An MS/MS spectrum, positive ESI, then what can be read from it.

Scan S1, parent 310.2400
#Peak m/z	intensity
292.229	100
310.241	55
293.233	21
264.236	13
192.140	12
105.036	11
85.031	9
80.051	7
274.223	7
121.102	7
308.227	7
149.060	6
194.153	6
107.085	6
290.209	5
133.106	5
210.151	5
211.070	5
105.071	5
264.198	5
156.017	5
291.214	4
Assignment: Composition C18H32NO3+; not identified further. RT 4.2 min.
Fragment ions: 80.051 C5H6N+; 105.036 C7H5O+; 105.071 C8H9+; 107.085 C8H11+; 121.102 C9H13+; 149.060 C9H9O2+; 192.140 C12H18NO+; 210.151 C12H20NO2+; 264.198 C16H26NO2+; 264.236 C17H30NO+; 292.229 C18H30NO2+; 310.241 C18H32NO3+ precursor

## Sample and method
Organism or sample type: Homo sapiens
Instrument: maXis
Preparation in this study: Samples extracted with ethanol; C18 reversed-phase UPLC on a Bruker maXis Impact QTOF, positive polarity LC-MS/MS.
Method: C18 RP-UPLC maXis Impact positive mode
Material: feces
Clinical group: healthy late preterm infant
Tags: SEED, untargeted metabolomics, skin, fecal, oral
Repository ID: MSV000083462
